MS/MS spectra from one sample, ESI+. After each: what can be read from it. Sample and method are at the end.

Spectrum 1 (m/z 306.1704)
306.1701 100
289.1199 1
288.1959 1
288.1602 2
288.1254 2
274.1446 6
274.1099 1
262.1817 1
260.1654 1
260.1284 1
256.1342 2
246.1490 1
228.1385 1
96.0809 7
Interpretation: Composition C17H24NO4+; not identified further. (p = 1.00). Eluted at 0.7 min.
Peak assignments: 96.0809: C6H10N+; 228.1385: C15H18NO+ (C2H6O3 lost); 246.1490: C15H20NO2+ (C2H4O2 lost); 256.1342: C16H18NO2+ (CH6O2 lost); 260.1284: C15H18NO3+ (C2H6O lost); 260.1654: C16H22NO2+ (CH2O2 lost); 274.1446: C16H20NO3+ (CH4O lost); 288.1602: C17H22NO3+ (H2O lost); 306.1701: precursor

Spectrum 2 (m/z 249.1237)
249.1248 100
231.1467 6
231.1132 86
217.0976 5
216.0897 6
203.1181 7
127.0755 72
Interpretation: Composition C13H17N2O3+; not identified further. (p = 1.00). Eluted at 0.7 min.
Peak assignments: 127.0755: C7H11O2+; 203.1181: C12H15N2O+ (CH2O2 lost); 217.0976: C12H13N2O2+ (CH4O lost); 231.1132: C13H15N2O2+ (H2O lost); 249.1248: precursor

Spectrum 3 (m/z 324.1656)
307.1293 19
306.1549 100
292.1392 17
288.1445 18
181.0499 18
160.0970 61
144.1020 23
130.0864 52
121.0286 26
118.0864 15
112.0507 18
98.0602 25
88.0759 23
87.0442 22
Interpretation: Likely formula C13H25NO8 ([M+H]+, ion C13H26NO8+). (p = 0.88). Eluted at 0.8 min.
Peak assignments: 87.0442: C4H7O2+; 88.0759: C4H10NO+; 98.0602: C5H8NO+; 118.0864: C5H12NO2+; 121.0286: C7H5O2+; 130.0864: C6H12NO2+; 144.1020: C7H14NO2+; 160.0970: C7H14NO3+; 288.1445: C13H22NO6+ (2 H2O lost); 292.1392: C12H22NO7+ (CH4O lost); 306.1549: C13H24NO7+ (H2O lost)

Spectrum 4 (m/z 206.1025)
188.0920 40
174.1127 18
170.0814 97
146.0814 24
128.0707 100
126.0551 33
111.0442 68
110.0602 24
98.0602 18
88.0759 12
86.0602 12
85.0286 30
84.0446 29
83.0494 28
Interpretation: Likely formula C8H15NO5 ([M+H]+, ion C8H16NO5+). (p = 0.95). Eluted at 0.8 min.
Peak assignments: 83.0494: C5H7O+; 84.0446: C4H6NO+; 85.0286: C4H5O2+; 86.0602: C4H8NO+; 88.0759: C4H10NO+; 98.0602: C5H8NO+; 110.0602: C6H8NO+ (C2H8O4 lost); 111.0442: C6H7O2+ (C2H9NO3 lost); 126.0551: C6H8NO2+ (C2H8O3 lost); 128.0707: C6H10NO2+ (C2H6O3 lost); 146.0814: C6H12NO3+ (C2H4O2 lost); 170.0814: C8H12NO3+ (2 H2O lost); 188.0920: C8H14NO4+ (H2O lost)

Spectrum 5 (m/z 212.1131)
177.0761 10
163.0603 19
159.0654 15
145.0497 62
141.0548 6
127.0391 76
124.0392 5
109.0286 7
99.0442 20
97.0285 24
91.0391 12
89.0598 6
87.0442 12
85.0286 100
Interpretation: Likely formula C7H14O6 ([M+NH4]+, ion C7H18NO6+). (p = 0.99). Eluted at 0.8 min.
Peak assignments: 85.0286: C4H5O2+; 87.0442: C4H7O2+; 89.0598: C4H9O2+; 91.0391: C3H7O3+; 97.0285: C5H5O2+; 99.0442: C5H7O2+; 109.0286: C6H5O2+; 127.0391: C6H7O3+ (CH11NO3 lost); 141.0548: C7H9O3+ (H9NO3 lost); 145.0497: C6H9O4+ (CH9NO2 lost); 159.0654: C7H11O4+ (2 H2O + NH3 lost); 163.0603: C6H11O5+ (CH7NO lost); 177.0761: C7H13O5+ (H2O + NH3 lost)

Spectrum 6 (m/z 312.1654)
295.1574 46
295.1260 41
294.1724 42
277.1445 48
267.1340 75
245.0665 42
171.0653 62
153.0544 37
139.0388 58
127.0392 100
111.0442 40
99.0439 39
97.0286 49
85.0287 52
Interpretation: Composition C12H26NO8+; not identified further. Another ion of the same compound would help confirm this. (p = 0.91). Eluted at 0.8 min.
Peak assignments: 85.0287: C4H5O2+; 97.0286: C5H5O2+; 99.0439: C5H7O2+; 111.0442: C6H7O2+; 127.0392: C6H7O3+; 139.0388: C7H7O3+; 153.0544: C8H9O3+; 171.0653: C8H11O4+

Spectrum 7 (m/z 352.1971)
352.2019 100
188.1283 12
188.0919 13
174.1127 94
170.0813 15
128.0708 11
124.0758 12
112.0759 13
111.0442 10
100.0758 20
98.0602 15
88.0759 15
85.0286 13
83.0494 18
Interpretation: No confident match or formula. Eluted at 0.9 min.

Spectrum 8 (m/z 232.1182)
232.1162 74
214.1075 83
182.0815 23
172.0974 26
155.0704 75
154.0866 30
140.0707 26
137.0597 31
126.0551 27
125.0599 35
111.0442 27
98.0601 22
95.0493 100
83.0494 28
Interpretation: Composition C10H18NO5+; not identified further. (p = 1.00). Eluted at 1.0 min.
Peak assignments: 83.0494: C5H7O+; 95.0493: C6H7O+; 98.0601: C5H8NO+; 111.0442: C6H7O2+; 125.0599: C7H9O2+; 126.0551: C6H8NO2+; 137.0597: C8H9O2+ (C2H9NO3 lost); 140.0707: C7H10NO2+ (C3H8O3 lost); 154.0866: C8H12NO2+ (C2H6O3 lost); 155.0704: C8H11O3+ (C2H7NO2 lost); 172.0974: C8H14NO3+ (C2H4O2 lost); 182.0815: C9H12NO3+ (CH6O2 lost); 214.1075: C10H16NO4+ (H2O lost); 232.1162: precursor

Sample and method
Source given for the study: Ocean Environmental Samples
Mass spectrometer: Q Exactive
Method: Q Exactive
Project: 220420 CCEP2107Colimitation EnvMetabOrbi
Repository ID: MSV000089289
